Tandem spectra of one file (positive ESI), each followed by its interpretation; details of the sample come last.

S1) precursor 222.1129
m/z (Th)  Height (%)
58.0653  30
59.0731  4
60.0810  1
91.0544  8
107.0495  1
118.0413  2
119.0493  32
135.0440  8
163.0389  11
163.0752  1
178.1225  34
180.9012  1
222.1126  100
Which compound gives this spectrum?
Ion formula C12H16NO3+; adduct and structure open. Estimated probability 1.00. RT 0.5 min.
Peak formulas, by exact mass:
- 58.0653 = C3H8N+
- 91.0544 = C7H7+
- 119.0493 = C8H7O+
- 135.0440 = C8H7O2+ (C4H9NO lost)
- 163.0389 = C9H7O3+ (C3H9N lost)
- 178.1225 = C11H16NO+ (CO2 lost)
- 222.1126 = precursor
Chance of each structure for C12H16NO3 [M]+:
- 9% C[N+](C)(C)CC(=O)c1ccc(C(=O)O)cc1 (in silico)
- 7% C[N+](C)(C)C(C(=O)O)C(=O)c1ccccc1 (in silico)
- 84% something else

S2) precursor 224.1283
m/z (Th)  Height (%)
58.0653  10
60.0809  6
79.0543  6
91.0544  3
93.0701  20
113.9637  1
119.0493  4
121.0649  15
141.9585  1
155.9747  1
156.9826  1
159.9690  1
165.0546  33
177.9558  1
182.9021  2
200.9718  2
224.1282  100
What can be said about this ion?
Ion formula C12H18NO3+; adduct and structure open. Estimated probability 1.00. RT 0.5 min.
Peak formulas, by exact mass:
- 58.0653 = C3H8N+
- 60.0809 = C3H10N+
- 79.0543 = C6H7+
- 91.0544 = C7H7+
- 93.0701 = C7H9+
- 119.0493 = C8H7O+
- 121.0649 = C8H9O+
- 165.0546 = C9H9O3+ (C3H9N lost)
- 224.1282 = precursor
Chance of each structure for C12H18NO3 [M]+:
- 10% tyrosine betaine, C[N+](C)(C)C(Cc1ccc(O)cc1)C(=O)O
- 5% C[N+](C)(C)CC(OC(=O)O)c1ccccc1 (in silico)
- 85% something else

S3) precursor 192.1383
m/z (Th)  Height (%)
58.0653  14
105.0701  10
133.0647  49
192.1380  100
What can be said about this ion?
Ion formula C12H18NO+; adduct and structure open. Estimated probability 0.91. RT 0.6 min.
Peak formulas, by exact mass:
- 58.0653 = C3H8N+
- 105.0701 = C8H9+ (C4H9NO lost)
- 133.0647 = C9H9O+ (C3H9N lost)
- 192.1380 = precursor
Chance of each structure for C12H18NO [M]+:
- 30% (4-acetylphenyl)methyl-trimethylazanium, CC(=O)c1ccc(C[N+](C)(C)C)cc1
- 70% something else

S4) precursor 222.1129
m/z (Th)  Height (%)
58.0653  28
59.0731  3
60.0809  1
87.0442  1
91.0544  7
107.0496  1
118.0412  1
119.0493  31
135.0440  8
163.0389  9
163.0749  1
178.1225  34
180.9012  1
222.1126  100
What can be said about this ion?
Ion formula C12H16NO3+; adduct and structure open. Estimated probability 1.00. RT 0.6 min.
Peak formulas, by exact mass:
- 58.0653 = C3H8N+
- 91.0544 = C7H7+
- 119.0493 = C8H7O+
- 135.0440 = C8H7O2+ (C4H9NO lost)
- 163.0389 = C9H7O3+ (C3H9N lost)
- 178.1225 = C11H16NO+ (CO2 lost)
- 222.1126 = precursor
Chance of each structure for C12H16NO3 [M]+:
- 9% C[N+](C)(C)CC(=O)c1ccc(C(=O)O)cc1 (in silico)
- 7% C[N+](C)(C)C(C(=O)O)C(=O)c1ccccc1 (in silico)
- 84% something else

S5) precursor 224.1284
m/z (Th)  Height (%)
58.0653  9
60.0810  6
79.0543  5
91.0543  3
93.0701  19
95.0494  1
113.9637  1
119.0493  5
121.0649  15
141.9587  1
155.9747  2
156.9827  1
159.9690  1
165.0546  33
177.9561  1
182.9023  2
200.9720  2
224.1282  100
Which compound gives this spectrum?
Ion formula C12H18NO3+; adduct and structure open. Estimated probability 1.00. RT 0.6 min.
Peak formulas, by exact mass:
- 58.0653 = C3H8N+
- 60.0810 = C3H10N+
- 79.0543 = C6H7+
- 91.0543 = C7H7+
- 93.0701 = C7H9+
- 119.0493 = C8H7O+
- 121.0649 = C8H9O+
- 165.0546 = C9H9O3+ (C3H9N lost)
- 224.1282 = precursor
Chance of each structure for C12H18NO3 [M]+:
- 10% tyrosine betaine, C[N+](C)(C)C(Cc1ccc(O)cc1)C(=O)O
- 5% C[N+](C)(C)CC(OC(=O)O)c1ccccc1 (in silico)
- 85% something else

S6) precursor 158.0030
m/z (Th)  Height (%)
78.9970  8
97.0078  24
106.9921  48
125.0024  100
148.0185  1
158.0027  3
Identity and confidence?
Unknown. RT 0.6 min.

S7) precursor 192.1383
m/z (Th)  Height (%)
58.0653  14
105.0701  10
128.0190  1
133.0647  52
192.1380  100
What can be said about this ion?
Ion formula C12H18NO+; adduct and structure open. Estimated probability 0.91. RT 0.7 min.
Peak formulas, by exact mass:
- 58.0653 = C3H8N+
- 105.0701 = C8H9+ (C4H9NO lost)
- 133.0647 = C9H9O+ (C3H9N lost)
- 192.1380 = precursor
Chance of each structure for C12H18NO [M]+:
- 30% (4-acetylphenyl)methyl-trimethylazanium, CC(=O)c1ccc(C[N+](C)(C)C)cc1
- 70% something else

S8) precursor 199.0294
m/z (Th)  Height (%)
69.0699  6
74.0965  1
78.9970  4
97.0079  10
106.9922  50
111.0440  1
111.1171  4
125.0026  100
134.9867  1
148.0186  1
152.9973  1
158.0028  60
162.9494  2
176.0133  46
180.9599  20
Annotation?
Not annotated. RT 0.7 min.

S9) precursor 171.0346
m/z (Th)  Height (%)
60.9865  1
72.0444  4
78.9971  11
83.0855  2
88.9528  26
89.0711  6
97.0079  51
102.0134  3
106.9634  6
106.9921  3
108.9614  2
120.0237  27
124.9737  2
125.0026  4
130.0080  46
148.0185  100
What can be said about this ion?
Unknown. RT 0.7 min.

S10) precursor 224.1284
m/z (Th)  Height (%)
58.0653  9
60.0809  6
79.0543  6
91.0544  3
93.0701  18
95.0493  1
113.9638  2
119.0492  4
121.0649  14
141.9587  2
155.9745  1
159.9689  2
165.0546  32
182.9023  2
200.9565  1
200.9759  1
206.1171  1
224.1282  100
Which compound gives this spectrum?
Ion formula C12H18NO3+; adduct and structure open. Estimated probability 1.00. RT 0.7 min.
Peak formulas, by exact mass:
- 58.0653 = C3H8N+
- 60.0809 = C3H10N+
- 79.0543 = C6H7+
- 91.0544 = C7H7+
- 93.0701 = C7H9+
- 119.0492 = C8H7O+
- 121.0649 = C8H9O+
- 165.0546 = C9H9O3+ (C3H9N lost)
- 224.1282 = precursor
Chance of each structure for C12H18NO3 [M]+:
- 10% tyrosine betaine, C[N+](C)(C)C(Cc1ccc(O)cc1)C(=O)O
- 5% C[N+](C)(C)CC(OC(=O)O)c1ccccc1 (in silico)
- 85% something else

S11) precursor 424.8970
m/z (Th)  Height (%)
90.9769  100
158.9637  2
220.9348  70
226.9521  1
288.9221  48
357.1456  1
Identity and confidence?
No confident match or formula. RT 0.7 min.

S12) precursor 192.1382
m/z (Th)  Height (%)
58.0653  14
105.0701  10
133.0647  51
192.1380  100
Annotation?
Ion formula C12H18NO+; adduct and structure open. Estimated probability 0.91. RT 0.8 min.
Peak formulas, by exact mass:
- 58.0653 = C3H8N+
- 105.0701 = C8H9+ (C4H9NO lost)
- 133.0647 = C9H9O+ (C3H9N lost)
- 192.1380 = precursor
Chance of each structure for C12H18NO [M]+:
- 30% (4-acetylphenyl)methyl-trimethylazanium, CC(=O)c1ccc(C[N+](C)(C)C)cc1
- 70% something else

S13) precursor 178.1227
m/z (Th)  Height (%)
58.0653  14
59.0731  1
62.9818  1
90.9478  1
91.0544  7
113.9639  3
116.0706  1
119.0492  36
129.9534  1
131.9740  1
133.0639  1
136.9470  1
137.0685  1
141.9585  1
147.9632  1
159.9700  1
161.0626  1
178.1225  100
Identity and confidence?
Ion formula C11H16NO+; adduct and structure open. Estimated probability 1.00. RT 0.8 min.
Peak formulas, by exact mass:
- 58.0653 = C3H8N+
- 91.0544 = C7H7+ (C4H9NO lost)
- 119.0492 = C8H7O+ (C3H9N lost)
- 178.1225 = precursor
Chance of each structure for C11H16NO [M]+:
- 9% (3-formylphenyl)methyl-trimethylazanium, C[N+](C)(C)Cc1cccc(C=O)c1
- 9% (2-formylphenyl)methyl-trimethylazanium, C[N+](C)(C)Cc1ccccc1C=O
- 9% trimethyl(phenacyl)azanium, C[N+](C)(C)CC(=O)c1ccccc1
- 4% (4-formylphenyl)methyl-trimethylazanium, C[N+](C)(C)Cc1ccc(C=O)cc1
- 69% something else

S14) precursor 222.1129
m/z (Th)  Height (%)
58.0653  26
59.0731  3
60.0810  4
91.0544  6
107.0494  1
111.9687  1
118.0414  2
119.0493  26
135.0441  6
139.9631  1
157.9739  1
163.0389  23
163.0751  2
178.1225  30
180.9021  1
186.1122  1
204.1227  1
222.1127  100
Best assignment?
Ion formula C12H16NO3+; adduct and structure open. Estimated probability 1.00. RT 0.8 min.
Peak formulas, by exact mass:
- 58.0653 = C3H8N+
- 60.0810 = C3H10N+
- 91.0544 = C7H7+
- 119.0493 = C8H7O+
- 135.0441 = C8H7O2+ (C4H9NO lost)
- 163.0389 = C9H7O3+ (C3H9N lost)
- 163.0751 = C10H11O2+ (C2H5NO lost)
- 178.1225 = C11H16NO+ (CO2 lost)
- 222.1127 = precursor
Chance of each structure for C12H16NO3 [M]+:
- 9% C[N+](C)(C)CC(=O)c1ccc(C(=O)O)cc1 (in silico)
- 7% C[N+](C)(C)C(C(=O)O)C(=O)c1ccccc1 (in silico)
- 84% something else

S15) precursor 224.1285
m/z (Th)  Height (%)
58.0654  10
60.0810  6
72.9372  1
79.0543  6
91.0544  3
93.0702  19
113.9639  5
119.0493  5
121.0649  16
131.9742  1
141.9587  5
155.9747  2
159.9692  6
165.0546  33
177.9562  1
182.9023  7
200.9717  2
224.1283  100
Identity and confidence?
Ion formula C12H18NO3+; adduct and structure open. Estimated probability 1.00. RT 0.8 min.
Peak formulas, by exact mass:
- 58.0654 = C3H8N+
- 60.0810 = C3H10N+
- 79.0543 = C6H7+
- 91.0544 = C7H7+
- 93.0702 = C7H9+
- 119.0493 = C8H7O+
- 121.0649 = C8H9O+
- 165.0546 = C9H9O3+ (C3H9N lost)
- 224.1283 = precursor

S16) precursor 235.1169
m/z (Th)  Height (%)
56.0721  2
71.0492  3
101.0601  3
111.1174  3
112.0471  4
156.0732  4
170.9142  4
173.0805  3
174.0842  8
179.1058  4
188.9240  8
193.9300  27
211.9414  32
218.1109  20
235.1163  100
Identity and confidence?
No confident match or formula. RT 0.8 min.

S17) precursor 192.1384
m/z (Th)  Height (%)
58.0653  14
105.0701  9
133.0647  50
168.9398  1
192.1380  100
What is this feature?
Ion formula C12H18NO+; adduct and structure open. Estimated probability 0.91. RT 0.8 min.
Peak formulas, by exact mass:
- 58.0653 = C3H8N+
- 105.0701 = C8H9+ (C4H9NO lost)
- 133.0647 = C9H9O+ (C3H9N lost)
- 192.1380 = precursor
Chance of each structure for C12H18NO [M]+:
- 30% (4-acetylphenyl)methyl-trimethylazanium, CC(=O)c1ccc(C[N+](C)(C)C)cc1
- 70% something else

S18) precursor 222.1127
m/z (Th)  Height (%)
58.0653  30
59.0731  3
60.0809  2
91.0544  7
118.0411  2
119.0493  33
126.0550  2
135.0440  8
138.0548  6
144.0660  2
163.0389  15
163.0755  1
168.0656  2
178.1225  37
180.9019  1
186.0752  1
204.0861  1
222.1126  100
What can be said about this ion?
Ion formula C12H16NO3+; adduct and structure open. Estimated probability 1.00. RT 0.9 min.
Peak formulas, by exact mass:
- 58.0653 = C3H8N+
- 60.0809 = C3H10N+
- 91.0544 = C7H7+
- 119.0493 = C8H7O+
- 126.0550 = C6H8NO2+ (C6H8O lost)
- 135.0440 = C8H7O2+ (C4H9NO lost)
- 138.0548 = C7H8NO2+ (C5H8O lost)
- 144.0660 = C6H10NO3+ (C6H6 lost)
- 163.0389 = C9H7O3+ (C3H9N lost)
- 168.0656 = C8H10NO3+ (C4H6 lost)
- 178.1225 = C11H16NO+ (CO2 lost)
- 222.1126 = precursor
Chance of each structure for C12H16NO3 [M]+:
- 9% C[N+](C)(C)CC(=O)c1ccc(C(=O)O)cc1 (in silico)
- 7% C[N+](C)(C)C(C(=O)O)C(=O)c1ccccc1 (in silico)
- 84% something else

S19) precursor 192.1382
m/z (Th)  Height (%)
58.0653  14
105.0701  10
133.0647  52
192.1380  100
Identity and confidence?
Ion formula C12H18NO+; adduct and structure open. Estimated probability 0.91. RT 0.9 min.
Peak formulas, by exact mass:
- 58.0653 = C3H8N+
- 105.0701 = C8H9+ (C4H9NO lost)
- 133.0647 = C9H9O+ (C3H9N lost)
- 192.1380 = precursor
Chance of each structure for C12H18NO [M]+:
- 30% (4-acetylphenyl)methyl-trimethylazanium, CC(=O)c1ccc(C[N+](C)(C)C)cc1
- 70% something else

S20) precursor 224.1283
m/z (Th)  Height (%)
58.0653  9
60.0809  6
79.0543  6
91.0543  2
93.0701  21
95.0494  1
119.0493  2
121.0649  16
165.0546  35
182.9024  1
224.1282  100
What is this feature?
Ion formula C12H18NO3+; adduct and structure open. Estimated probability 1.00. RT 1.0 min.
Peak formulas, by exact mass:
- 58.0653 = C3H8N+
- 60.0809 = C3H10N+
- 79.0543 = C6H7+
- 91.0543 = C7H7+
- 93.0701 = C7H9+
- 119.0493 = C8H7O+
- 121.0649 = C8H9O+
- 165.0546 = C9H9O3+ (C3H9N lost)
- 224.1282 = precursor
Chance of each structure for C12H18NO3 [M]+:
- 10% tyrosine betaine, C[N+](C)(C)C(Cc1ccc(O)cc1)C(=O)O
- 5% C[N+](C)(C)CC(OC(=O)O)c1ccccc1 (in silico)
- 85% something else

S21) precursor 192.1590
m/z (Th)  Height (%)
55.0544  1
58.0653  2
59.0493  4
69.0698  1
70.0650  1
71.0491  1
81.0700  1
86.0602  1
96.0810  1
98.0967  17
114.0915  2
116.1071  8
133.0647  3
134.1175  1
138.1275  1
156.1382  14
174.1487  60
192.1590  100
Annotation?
[M+H]+ of Triisopropanolamine (C9H21NO3); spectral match. N(CC(C)O)(CC(C)O)CC(C)O. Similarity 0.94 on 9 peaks. RT 1.0 min.
Peak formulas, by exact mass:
- 59.0493 = C3H7O+
- 81.0700 = C6H9+
- 96.0810 = C6H10N+ (C3H12O3 lost)
- 98.0967 = C6H12N+ (C3H10O3 lost)
- 114.0915 = C6H12NO+ (C3H10O2 lost)
- 116.1071 = C6H14NO+ (C3H8O2 lost)
- 138.1275 = C9H16N+ (3 H2O lost)
- 156.1382 = C9H18NO+ (2 H2O lost)
- 174.1487 = C9H20NO2+ (H2O lost)
- 192.1590 = precursor

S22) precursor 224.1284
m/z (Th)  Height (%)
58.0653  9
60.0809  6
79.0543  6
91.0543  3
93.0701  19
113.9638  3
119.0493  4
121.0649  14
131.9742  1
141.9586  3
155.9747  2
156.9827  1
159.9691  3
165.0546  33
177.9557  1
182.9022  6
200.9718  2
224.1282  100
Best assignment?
Ion formula C12H18NO3+; adduct and structure open. Estimated probability 1.00. RT 1.1 min.
Peak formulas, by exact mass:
- 58.0653 = C3H8N+
- 60.0809 = C3H10N+
- 79.0543 = C6H7+
- 91.0543 = C7H7+
- 93.0701 = C7H9+
- 119.0493 = C8H7O+
- 121.0649 = C8H9O+
- 165.0546 = C9H9O3+ (C3H9N lost)
- 224.1282 = precursor

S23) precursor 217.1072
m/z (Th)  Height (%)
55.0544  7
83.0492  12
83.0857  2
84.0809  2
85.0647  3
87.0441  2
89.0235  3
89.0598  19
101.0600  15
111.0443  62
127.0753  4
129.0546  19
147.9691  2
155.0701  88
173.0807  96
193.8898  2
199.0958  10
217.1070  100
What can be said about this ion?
Ion formula C10H17O5+; adduct and structure open. Estimated probability 0.95. RT 1.1 min.
Peak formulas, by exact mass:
- 55.0544 = C4H7+
- 83.0492 = C5H7O+
- 89.0598 = C4H9O2+
- 101.0600 = C5H9O2+
- 111.0443 = C6H7O2+
- 129.0546 = C6H9O3+ (C4H8O2 lost)
- 155.0701 = C8H11O3+ (C2H6O2 lost)
- 173.0807 = C8H13O4+ (C2H4O lost)
- 199.0958 = C10H15O4+ (H2O lost)
- 217.1070 = precursor

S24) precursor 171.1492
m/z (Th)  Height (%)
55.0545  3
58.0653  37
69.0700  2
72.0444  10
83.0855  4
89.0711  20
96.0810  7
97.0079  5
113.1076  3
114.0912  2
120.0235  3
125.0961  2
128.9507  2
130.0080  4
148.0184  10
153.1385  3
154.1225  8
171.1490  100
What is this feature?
Likely formula C9H18N2O ([M+H]+, ion C9H19N2O+). Estimated probability 0.85. RT 1.2 min.
Peak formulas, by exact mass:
- 55.0545 = C4H7+
- 58.0653 = C3H8N+
- 69.0700 = C5H9+
- 72.0444 = C3H6NO+ (C6H13N lost)
- 83.0855 = C6H11+ (C3H8N2O lost)
- 89.0711 = C3H9N2O+ (C6H10 lost)
- 96.0810 = C6H10N+ (C3H9NO lost)
- 113.1076 = C6H13N2+ (C3H6O lost)
- 114.0912 = C6H12NO+ (C3H7N lost)
- 125.0961 = C8H13O+ (CH6N2 lost)
- 153.1385 = C9H17N2+ (H2O lost)
- 154.1225 = C9H16NO+ (NH3 lost)
- 171.1490 = precursor
Chance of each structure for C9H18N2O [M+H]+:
- 10% CC1(C)CC(=NO)CC(C)(C)N1
- 90% something else

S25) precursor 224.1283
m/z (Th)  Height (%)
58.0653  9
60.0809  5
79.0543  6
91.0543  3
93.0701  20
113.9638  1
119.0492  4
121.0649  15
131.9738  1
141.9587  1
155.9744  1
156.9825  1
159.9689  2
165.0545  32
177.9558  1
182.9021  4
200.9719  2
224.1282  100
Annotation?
Ion formula C12H18NO3+; adduct and structure open. Estimated probability 1.00. RT 1.2 min.
Peak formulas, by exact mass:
- 58.0653 = C3H8N+
- 60.0809 = C3H10N+
- 79.0543 = C6H7+
- 91.0543 = C7H7+
- 93.0701 = C7H9+
- 119.0492 = C8H7O+
- 121.0649 = C8H9O+
- 165.0545 = C9H9O3+ (C3H9N lost)
- 224.1282 = precursor
Chance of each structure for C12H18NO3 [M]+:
- 10% tyrosine betaine, C[N+](C)(C)C(Cc1ccc(O)cc1)C(=O)O
- 5% C[N+](C)(C)CC(OC(=O)O)c1ccccc1 (in silico)
- 85% something else

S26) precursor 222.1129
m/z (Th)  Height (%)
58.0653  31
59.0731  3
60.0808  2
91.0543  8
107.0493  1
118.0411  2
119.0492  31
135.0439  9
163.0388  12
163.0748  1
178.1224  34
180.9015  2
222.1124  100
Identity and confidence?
Ion formula C12H16NO3+; adduct and structure open. Estimated probability 1.00. RT 1.2 min.
Peak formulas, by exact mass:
- 58.0653 = C3H8N+
- 60.0808 = C3H10N+
- 91.0543 = C7H7+
- 119.0492 = C8H7O+
- 135.0439 = C8H7O2+ (C4H9NO lost)
- 163.0388 = C9H7O3+ (C3H9N lost)
- 178.1224 = C11H16NO+ (CO2 lost)
- 222.1124 = precursor
Chance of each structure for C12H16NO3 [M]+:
- 9% C[N+](C)(C)CC(=O)c1ccc(C(=O)O)cc1 (in silico)
- 7% C[N+](C)(C)C(C(=O)O)C(=O)c1ccccc1 (in silico)
- 84% something else

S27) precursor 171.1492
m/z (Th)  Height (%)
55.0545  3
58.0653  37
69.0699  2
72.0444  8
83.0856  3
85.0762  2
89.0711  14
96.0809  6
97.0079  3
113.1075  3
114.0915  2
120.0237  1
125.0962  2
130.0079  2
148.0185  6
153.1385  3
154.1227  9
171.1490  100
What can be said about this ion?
Likely formula C9H18N2O ([M+H]+, ion C9H19N2O+). Estimated probability 0.85. RT 1.3 min.
Peak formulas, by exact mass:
- 55.0545 = C4H7+
- 58.0653 = C3H8N+
- 69.0699 = C5H9+
- 72.0444 = C3H6NO+ (C6H13N lost)
- 83.0856 = C6H11+ (C3H8N2O lost)
- 85.0762 = C4H9N2+ (C5H10O lost)
- 89.0711 = C3H9N2O+ (C6H10 lost)
- 96.0809 = C6H10N+ (C3H9NO lost)
- 113.1075 = C6H13N2+ (C3H6O lost)
- 114.0915 = C6H12NO+ (C3H7N lost)
- 125.0962 = C8H13O+ (CH6N2 lost)
- 153.1385 = C9H17N2+ (H2O lost)
- 154.1227 = C9H16NO+ (NH3 lost)
- 171.1490 = precursor
Chance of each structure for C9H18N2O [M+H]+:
- 10% CC1(C)CC(=NO)CC(C)(C)N1
- 90% something else

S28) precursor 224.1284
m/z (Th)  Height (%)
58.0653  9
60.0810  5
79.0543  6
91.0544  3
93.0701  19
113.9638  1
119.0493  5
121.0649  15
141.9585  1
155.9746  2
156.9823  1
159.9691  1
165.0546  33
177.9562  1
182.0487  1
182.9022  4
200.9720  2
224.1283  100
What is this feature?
Ion formula C12H18NO3+; adduct and structure open. Estimated probability 1.00. RT 1.3 min.
Peak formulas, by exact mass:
- 58.0653 = C3H8N+
- 60.0810 = C3H10N+
- 79.0543 = C6H7+
- 91.0544 = C7H7+
- 93.0701 = C7H9+
- 119.0493 = C8H7O+
- 121.0649 = C8H9O+
- 165.0546 = C9H9O3+ (C3H9N lost)
- 224.1283 = precursor
Chance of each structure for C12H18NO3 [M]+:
- 10% tyrosine betaine, C[N+](C)(C)C(Cc1ccc(O)cc1)C(=O)O
- 5% C[N+](C)(C)CC(OC(=O)O)c1ccccc1 (in silico)
- 85% something else

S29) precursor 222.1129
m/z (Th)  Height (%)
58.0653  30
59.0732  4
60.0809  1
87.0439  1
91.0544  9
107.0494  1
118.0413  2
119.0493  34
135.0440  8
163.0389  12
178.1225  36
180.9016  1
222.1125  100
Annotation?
Ion formula C12H16NO3+; adduct and structure open. Estimated probability 1.00. RT 1.3 min.
Peak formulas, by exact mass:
- 58.0653 = C3H8N+
- 91.0544 = C7H7+
- 119.0493 = C8H7O+
- 135.0440 = C8H7O2+ (C4H9NO lost)
- 163.0389 = C9H7O3+ (C3H9N lost)
- 178.1225 = C11H16NO+ (CO2 lost)
- 222.1125 = precursor
Chance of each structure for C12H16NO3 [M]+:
- 9% C[N+](C)(C)CC(=O)c1ccc(C(=O)O)cc1 (in silico)
- 7% C[N+](C)(C)C(C(=O)O)C(=O)c1ccccc1 (in silico)
- 84% something else

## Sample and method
Study organism: Cyanobacteria
MS platform: Q Exactive
Preparation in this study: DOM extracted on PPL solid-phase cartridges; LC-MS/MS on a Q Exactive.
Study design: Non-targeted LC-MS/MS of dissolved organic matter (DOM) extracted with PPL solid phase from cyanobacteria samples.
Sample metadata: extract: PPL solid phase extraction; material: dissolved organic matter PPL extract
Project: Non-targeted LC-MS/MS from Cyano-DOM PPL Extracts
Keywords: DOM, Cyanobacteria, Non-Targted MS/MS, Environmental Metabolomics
